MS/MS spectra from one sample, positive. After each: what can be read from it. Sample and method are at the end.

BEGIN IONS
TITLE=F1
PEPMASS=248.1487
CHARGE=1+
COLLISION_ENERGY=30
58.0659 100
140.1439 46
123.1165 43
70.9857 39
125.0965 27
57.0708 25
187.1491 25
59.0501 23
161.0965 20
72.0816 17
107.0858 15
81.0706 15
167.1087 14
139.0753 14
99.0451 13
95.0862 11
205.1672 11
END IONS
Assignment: Ion formula C11H22NO5+; adduct and structure open. (p = 0.97). tR 10.0 min.
Peaks:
- m/z 57.0708 C4H9+
- m/z 59.0501 C3H7O+
- m/z 81.0706 C6H9+
- m/z 95.0862 C7H11+
- m/z 99.0451 C5H7O2+
- m/z 107.0858 C8H11+
- m/z 123.1165 C9H15+
- m/z 125.0965 C8H13O+
- m/z 139.0753 C8H11O2+

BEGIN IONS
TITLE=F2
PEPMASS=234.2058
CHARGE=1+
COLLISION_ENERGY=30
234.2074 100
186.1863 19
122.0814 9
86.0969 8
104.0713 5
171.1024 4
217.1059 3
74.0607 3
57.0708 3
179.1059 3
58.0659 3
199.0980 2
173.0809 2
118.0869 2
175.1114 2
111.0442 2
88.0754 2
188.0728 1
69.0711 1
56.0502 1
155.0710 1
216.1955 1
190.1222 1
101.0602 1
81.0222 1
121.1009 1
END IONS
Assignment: Ion formula C12H28NO3+; adduct and structure open. (p = 1.00). tR 10.0 min.
Peaks:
- m/z 56.0502 C3H6N+
- m/z 57.0708 C4H9+
- m/z 58.0659 C3H8N+
- m/z 74.0607 C3H8NO+
- m/z 86.0969 C5H12N+
- m/z 88.0754 C4H10NO+
- m/z 101.0602 C5H9O2+
- m/z 104.0713 C4H10NO2+
- m/z 118.0869 C5H12NO2+
- m/z 121.1009 C9H13+
- m/z 122.0814 C4H12NO3+
- m/z 186.1863 C11H24NO+ (CH4O2 lost)
- m/z 216.1955 C12H26NO2+ (H2O lost)
- m/z 234.2074 C12H28NO3+ precursor
Candidates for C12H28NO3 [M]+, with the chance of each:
- CCCCCCCC[N+](CO)(CO)CCO (in silico) (0.06)
- CCCCCCCC[N+](O)(CCO)CCO (in silico) (0.05)
- other (0.89)

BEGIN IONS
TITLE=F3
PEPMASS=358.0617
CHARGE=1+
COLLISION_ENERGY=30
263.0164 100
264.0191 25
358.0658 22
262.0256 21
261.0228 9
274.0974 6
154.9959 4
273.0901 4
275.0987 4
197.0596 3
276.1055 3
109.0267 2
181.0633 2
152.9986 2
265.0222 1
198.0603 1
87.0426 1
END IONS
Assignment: Not annotated. tR 10.1 min.

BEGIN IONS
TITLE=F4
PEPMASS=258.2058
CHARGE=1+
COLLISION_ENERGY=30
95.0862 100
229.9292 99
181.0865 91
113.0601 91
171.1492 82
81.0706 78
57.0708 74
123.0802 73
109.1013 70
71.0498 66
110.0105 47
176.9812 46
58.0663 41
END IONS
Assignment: Ion formula C14H28NO3+; adduct and structure open. (p = 0.96). tR 10.1 min.
Peaks:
- m/z 57.0708 C4H9+
- m/z 58.0663 C3H8N+
- m/z 71.0498 C4H7O+
- m/z 81.0706 C6H9+
- m/z 95.0862 C7H11+
- m/z 109.1013 C8H13+
- m/z 113.0601 C6H9O2+
- m/z 123.0802 C8H11O+
Candidates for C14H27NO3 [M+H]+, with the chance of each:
- N-Lauroylglycine, CCCCCCCCCCCC(=O)NCC(=O)O (0.13)
- other (0.87)

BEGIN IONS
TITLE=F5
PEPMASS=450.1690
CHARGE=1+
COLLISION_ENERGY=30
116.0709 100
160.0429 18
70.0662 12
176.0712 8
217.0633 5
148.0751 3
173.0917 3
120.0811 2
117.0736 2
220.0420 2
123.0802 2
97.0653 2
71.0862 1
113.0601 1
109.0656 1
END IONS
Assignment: Ion formula C21H28N3O6S+; adduct and structure open. Class: Carboxylic acids and derivatives. (p = 0.98). tR 10.2 min.
Peaks:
- m/z 70.0662 C4H8N+
- m/z 116.0709 C5H10NO2+
- m/z 160.0429 C6H10NO2S+
- m/z 176.0712 C10H10NO2+

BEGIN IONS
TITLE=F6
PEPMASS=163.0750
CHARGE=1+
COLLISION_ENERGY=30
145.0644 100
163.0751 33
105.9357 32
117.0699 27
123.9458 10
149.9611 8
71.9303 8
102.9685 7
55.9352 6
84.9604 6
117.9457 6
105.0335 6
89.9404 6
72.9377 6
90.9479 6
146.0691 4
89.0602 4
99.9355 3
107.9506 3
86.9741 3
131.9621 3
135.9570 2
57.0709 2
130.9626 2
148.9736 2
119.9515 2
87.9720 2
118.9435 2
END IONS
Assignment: Ion C10H11O2+, likely [M+H]+ of C10H10O2; structure open. (p = 0.93). tR 10.2 min.
Peaks:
- m/z 105.0335 C7H5O+ (C3H6O lost)
- m/z 117.0699 C9H9+ (CH2O2 lost)
- m/z 145.0644 C10H9O+ (H2O lost)
- m/z 163.0751 C10H11O2+ precursor

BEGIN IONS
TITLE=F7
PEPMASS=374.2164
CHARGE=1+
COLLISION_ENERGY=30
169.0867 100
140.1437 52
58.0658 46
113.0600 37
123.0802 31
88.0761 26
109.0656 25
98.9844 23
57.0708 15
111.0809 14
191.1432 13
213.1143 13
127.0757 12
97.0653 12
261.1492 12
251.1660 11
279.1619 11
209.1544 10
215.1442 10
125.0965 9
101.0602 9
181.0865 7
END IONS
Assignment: Ion formula C18H32NO7+; adduct and structure open. (p = 0.98). tR 10.3 min.
Peaks:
- m/z 57.0708 C4H9+
- m/z 97.0653 C6H9O+
- m/z 101.0602 C5H9O2+
- m/z 109.0656 C7H9O+
- m/z 111.0809 C7H11O+
- m/z 113.0600 C6H9O2+
- m/z 123.0802 C8H11O+
- m/z 125.0965 C8H13O+
- m/z 127.0757 C7H11O2+
- m/z 169.0867 C9H13O3+
- m/z 181.0865 C10H13O3+
- m/z 191.1432 C13H19O+
- m/z 209.1544 C13H21O2+
- m/z 215.1442 C15H19O+
- m/z 261.1492 C16H21O3+

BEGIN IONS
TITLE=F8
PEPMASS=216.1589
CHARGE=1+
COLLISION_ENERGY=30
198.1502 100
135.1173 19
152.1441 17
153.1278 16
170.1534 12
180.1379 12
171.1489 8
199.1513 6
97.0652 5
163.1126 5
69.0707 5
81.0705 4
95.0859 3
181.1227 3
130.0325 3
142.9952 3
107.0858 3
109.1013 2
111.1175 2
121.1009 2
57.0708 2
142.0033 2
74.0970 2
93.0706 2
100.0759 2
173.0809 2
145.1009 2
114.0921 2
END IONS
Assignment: Ion C11H22NO3+, likely [M+H]+ of C11H21NO3; structure open. (p = 0.97). tR 10.7 min.
Peaks:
- m/z 69.0707 C5H9+
- m/z 97.0652 C6H9O+
- m/z 135.1173 C10H15+ (CH7NO3 lost)
- m/z 152.1441 C10H18N+ (CH2O2 + H2O lost)
- m/z 153.1278 C10H17O+ (CH5NO2 lost)
- m/z 163.1126 C11H15O+ (2 H2O + NH3 lost)
- m/z 180.1379 C11H18NO+ (2 H2O lost)
- m/z 198.1502 C11H20NO2+ (H2O lost)
Candidates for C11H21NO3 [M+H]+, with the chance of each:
- 11-amino-11-oxoundecanoic acid, NC(=O)CCCCCCCCCC(=O)O (in silico) (0.19)
- 11-amino-2-oxoundecanoic acid, NCCCCCCCCCC(=O)C(=O)O (0.03)
- other (0.78)

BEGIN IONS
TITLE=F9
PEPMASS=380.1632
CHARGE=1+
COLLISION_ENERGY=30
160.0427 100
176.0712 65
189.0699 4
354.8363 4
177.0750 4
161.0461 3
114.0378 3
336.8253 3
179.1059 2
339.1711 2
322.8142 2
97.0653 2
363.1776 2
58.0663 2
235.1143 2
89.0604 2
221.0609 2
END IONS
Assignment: No confident match or formula. tR 10.9 min.

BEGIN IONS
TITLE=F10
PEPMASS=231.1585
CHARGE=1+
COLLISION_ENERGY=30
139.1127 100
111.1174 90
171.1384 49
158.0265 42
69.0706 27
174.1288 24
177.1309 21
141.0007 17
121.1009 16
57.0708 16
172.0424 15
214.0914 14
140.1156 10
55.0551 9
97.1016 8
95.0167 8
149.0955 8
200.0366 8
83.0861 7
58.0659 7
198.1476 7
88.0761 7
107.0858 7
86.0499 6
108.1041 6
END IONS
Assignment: Ion C12H23O4+, likely [M+H]+ of C12H22O4; structure open. (p = 0.98). tR 11.1 min.
Peaks:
- m/z 55.0551 C4H7+
- m/z 57.0708 C4H9+
- m/z 69.0706 C5H9+
- m/z 83.0861 C6H11+
- m/z 97.1016 C7H13+
- m/z 107.0858 C8H11+
- m/z 111.1174 C8H15+
- m/z 121.1009 C9H13+
- m/z 139.1127 C9H15O+ (C3H8O3 lost)
- m/z 171.1384 C10H19O2+ (C2H4O2 lost)

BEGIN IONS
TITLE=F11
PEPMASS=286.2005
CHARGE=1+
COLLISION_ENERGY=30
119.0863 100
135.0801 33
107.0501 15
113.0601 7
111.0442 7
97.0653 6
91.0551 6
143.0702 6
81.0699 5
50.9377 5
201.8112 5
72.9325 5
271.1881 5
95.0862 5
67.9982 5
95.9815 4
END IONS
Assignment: Ion formula C15H28NO4+; adduct and structure open. (p = 1.00). tR 11.1 min.
Peaks:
- m/z 81.0699 C6H9+
- m/z 91.0551 C7H7+
- m/z 95.0862 C7H11+
- m/z 97.0653 C6H9O+
- m/z 107.0501 C7H7O+
- m/z 111.0442 C6H7O2+
- m/z 113.0601 C6H9O2+
- m/z 119.0863 C9H11+
- m/z 135.0801 C9H11O+
- m/z 143.0702 C7H11O3+

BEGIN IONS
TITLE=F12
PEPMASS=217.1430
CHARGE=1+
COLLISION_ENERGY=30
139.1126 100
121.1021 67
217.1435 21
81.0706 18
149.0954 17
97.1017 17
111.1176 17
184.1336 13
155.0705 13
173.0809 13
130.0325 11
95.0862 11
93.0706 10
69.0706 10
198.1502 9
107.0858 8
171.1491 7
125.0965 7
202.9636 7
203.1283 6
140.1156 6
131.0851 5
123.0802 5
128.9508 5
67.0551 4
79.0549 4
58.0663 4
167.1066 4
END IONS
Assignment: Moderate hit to 10-Methoxy-10-oxodecanoic acid, COC(=O)CCCCCCCCC(=O)O; C11H20O4 as [M+H]+. The formula is firmer than the structure. tR 11.2 min.
Peaks:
- m/z 67.0551 C5H7+
- m/z 69.0706 C5H9+
- m/z 79.0549 C6H7+
- m/z 81.0706 C6H9+
- m/z 93.0706 C7H9+
- m/z 95.0862 C7H11+
- m/z 97.1017 C7H13+
- m/z 107.0858 C8H11+
- m/z 111.1176 C8H15+
- m/z 121.1021 C9H13+ (C2H8O4 lost)
- m/z 131.0851 C10H11+ (CH10O4 lost)
- m/z 139.1126 C9H15O+ (C2H6O3 lost)
- m/z 167.1066 C10H15O2+ (CH6O2 lost)
- m/z 203.1283 C10H19O4+ (CH2 lost)
- m/z 217.1435 C11H21O4+ precursor

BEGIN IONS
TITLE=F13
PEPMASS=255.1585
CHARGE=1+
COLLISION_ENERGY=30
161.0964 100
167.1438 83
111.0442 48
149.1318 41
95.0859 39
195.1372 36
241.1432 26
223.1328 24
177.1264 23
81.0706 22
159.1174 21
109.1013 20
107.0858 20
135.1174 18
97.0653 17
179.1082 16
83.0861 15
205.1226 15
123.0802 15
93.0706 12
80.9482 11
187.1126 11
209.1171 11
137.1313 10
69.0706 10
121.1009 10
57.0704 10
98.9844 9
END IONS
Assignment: Ion formula C14H23O4+; adduct and structure open. (p = 0.99). tR 11.3 min.
Peaks:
- m/z 57.0704 C4H9+
- m/z 69.0706 C5H9+
- m/z 81.0706 C6H9+
- m/z 83.0861 C6H11+
- m/z 93.0706 C7H9+
- m/z 95.0859 C7H11+
- m/z 97.0653 C6H9O+
- m/z 107.0858 C8H11+
- m/z 109.1013 C8H13+
- m/z 111.0442 C6H7O2+
- m/z 121.1009 C9H13+
- m/z 123.0802 C8H11O+
- m/z 135.1174 C10H15+
- m/z 159.1174 C12H15+ (C2H8O4 lost)
- m/z 161.0964 C11H13O+ (C3H10O3 lost)
- m/z 167.1438 C11H19O+ (C3H4O3 lost)
- m/z 179.1082 C11H15O2+ (C3H8O2 lost)
- m/z 187.1126 C13H15O+ (CH8O3 lost)
- m/z 205.1226 C13H17O2+ (CH6O2 lost)
- m/z 209.1171 C12H17O3+ (C2H6O lost)
- m/z 223.1328 C13H19O3+ (CH4O lost)

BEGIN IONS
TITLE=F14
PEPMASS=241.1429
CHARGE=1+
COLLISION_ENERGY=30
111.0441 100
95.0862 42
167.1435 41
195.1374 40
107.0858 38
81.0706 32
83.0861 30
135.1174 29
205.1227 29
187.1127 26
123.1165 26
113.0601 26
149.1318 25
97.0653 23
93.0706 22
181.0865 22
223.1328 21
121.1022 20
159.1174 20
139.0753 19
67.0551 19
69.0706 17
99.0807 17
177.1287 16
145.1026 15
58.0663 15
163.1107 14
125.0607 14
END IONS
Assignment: Ion formula C13H21O4+; adduct and structure open. (p = 0.97). tR 11.4 min.
Peaks:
- m/z 67.0551 C5H7+
- m/z 69.0706 C5H9+
- m/z 81.0706 C6H9+
- m/z 83.0861 C6H11+
- m/z 93.0706 C7H9+
- m/z 95.0862 C7H11+
- m/z 97.0653 C6H9O+
- m/z 99.0807 C6H11O+
- m/z 107.0858 C8H11+
- m/z 111.0441 C6H7O2+
- m/z 113.0601 C6H9O2+
- m/z 121.1022 C9H13+
- m/z 123.1165 C9H15+
- m/z 125.0607 C7H9O2+
- m/z 135.1174 C10H15+
- m/z 139.0753 C8H11O2+
- m/z 145.1026 C11H13+ (C2H8O4 lost)
- m/z 159.1174 C12H15+ (CH6O4 lost)
- m/z 167.1435 C11H19O+ (C2H2O3 lost)
- m/z 177.1287 C12H17O+ (CH2O2 + H2O lost)
- m/z 181.0865 C10H13O3+ (C3H8O lost)
- m/z 187.1127 C13H15O+ (3 H2O lost)
- m/z 205.1227 C13H17O2+ (2 H2O lost)
- m/z 223.1328 C13H19O3+ (H2O lost)

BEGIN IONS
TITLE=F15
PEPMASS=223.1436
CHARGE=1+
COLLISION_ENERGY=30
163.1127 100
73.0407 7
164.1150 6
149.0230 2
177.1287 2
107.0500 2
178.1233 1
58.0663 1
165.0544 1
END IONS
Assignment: Ion formula C12H19N2O2+; adduct and structure open. Class: Benzene and substituted derivatives. (p = 0.98). tR 11.4 min.
Peaks:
- m/z 73.0407 C2H5N2O+
- m/z 163.1127 C11H15O+ (CH4N2O lost)

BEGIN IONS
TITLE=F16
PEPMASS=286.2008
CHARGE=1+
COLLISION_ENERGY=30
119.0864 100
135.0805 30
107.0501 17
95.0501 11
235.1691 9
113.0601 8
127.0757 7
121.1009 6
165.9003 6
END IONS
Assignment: Ion formula C15H28NO4+; adduct and structure open. (p = 1.00). tR 11.5 min.
Peaks:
- m/z 95.0501 C6H7O+
- m/z 107.0501 C7H7O+
- m/z 113.0601 C6H9O2+
- m/z 119.0864 C9H11+
- m/z 121.1009 C9H13+
- m/z 127.0757 C7H11O2+
- m/z 135.0805 C9H11O+

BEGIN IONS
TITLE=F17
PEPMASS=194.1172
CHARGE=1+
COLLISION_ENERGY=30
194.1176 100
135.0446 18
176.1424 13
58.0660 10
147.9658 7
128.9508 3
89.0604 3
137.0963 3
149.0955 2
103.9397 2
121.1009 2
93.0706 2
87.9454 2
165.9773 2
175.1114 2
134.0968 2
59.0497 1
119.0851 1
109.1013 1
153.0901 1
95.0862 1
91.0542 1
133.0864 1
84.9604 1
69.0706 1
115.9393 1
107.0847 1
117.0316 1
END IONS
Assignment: Ion formula C11H16NO2+; adduct and structure open. (p = 0.98). tR 11.6 min.
Peaks:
- m/z 58.0660 C3H8N+
- m/z 59.0497 C3H7O+
- m/z 69.0706 C5H9+
- m/z 91.0542 C7H7+
- m/z 93.0706 C7H9+
- m/z 95.0862 C7H11+ (C4H5NO2 lost)
- m/z 109.1013 C8H13+ (C3H3NO2 lost)
- m/z 119.0851 C9H11+ (C2H5NO2 lost)
- m/z 121.1009 C9H13+ (C2H3NO2 lost)
- m/z 134.0968 C9H12N+ (C2H4O2 lost)
- m/z 135.0446 C8H7O2+ (C3H9N lost)
- m/z 137.0963 C9H13O+ (C2H3NO lost)
- m/z 194.1176 C11H16NO2+ precursor

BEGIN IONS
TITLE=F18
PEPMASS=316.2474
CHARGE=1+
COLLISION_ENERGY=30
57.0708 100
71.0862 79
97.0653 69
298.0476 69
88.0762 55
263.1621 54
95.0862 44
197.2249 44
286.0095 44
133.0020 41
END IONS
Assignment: Ion formula C17H34NO4+; adduct and structure open. (p = 0.94). tR 11.8 min.
Peaks:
- m/z 57.0708 C4H9+
- m/z 71.0862 C5H11+
- m/z 95.0862 C7H11+
- m/z 97.0653 C6H9O+

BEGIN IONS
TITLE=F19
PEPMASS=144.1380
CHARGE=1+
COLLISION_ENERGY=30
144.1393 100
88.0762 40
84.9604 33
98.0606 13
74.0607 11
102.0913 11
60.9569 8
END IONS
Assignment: Ion C8H18NO+, likely [M+H]+ of C8H17NO; structure open. (p = 0.90). tR 11.8 min.
Peaks:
- m/z 74.0607 C3H8NO+ (C5H10 lost)
- m/z 88.0762 C4H10NO+ (C4H8 lost)
- m/z 102.0913 C5H12NO+ (C3H6 lost)
- m/z 144.1393 C8H18NO+ precursor
Candidates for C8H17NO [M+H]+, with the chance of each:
- Octanamide, CCCCCCCC(N)=O (0.50)
- 4-ethylhexanamide, CCC(CC)CCC(N)=O (0.03)
- other (0.47)

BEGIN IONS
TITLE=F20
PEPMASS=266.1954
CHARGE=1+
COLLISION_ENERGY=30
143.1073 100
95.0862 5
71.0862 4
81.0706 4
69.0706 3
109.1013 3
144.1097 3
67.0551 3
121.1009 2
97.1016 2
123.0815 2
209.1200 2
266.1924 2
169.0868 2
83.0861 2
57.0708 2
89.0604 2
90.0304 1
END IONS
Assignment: Ion C12H28NO5+, likely [M+NH4]+ of C12H24O5; structure open. (p = 0.99). tR 11.8 min.
Peaks:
- m/z 95.0862 C7H11+
- m/z 143.1073 C8H15O2+
Candidates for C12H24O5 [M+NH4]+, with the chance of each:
- 2-[2-(2-hydroxyethoxy)ethoxy]ethyl hexanoate, CCCCCC(=O)OCCOCCOCCO (0.45)
- other (0.55)

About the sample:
Species: Homo sapiens
Mass spectrometer: Agilent 6545 QTOF
Genotype: KDM2B knockdown (shKDM2B)
Extract: 80% methanol
Strain: MDA-MB-231
Material: breast cancer cells
Run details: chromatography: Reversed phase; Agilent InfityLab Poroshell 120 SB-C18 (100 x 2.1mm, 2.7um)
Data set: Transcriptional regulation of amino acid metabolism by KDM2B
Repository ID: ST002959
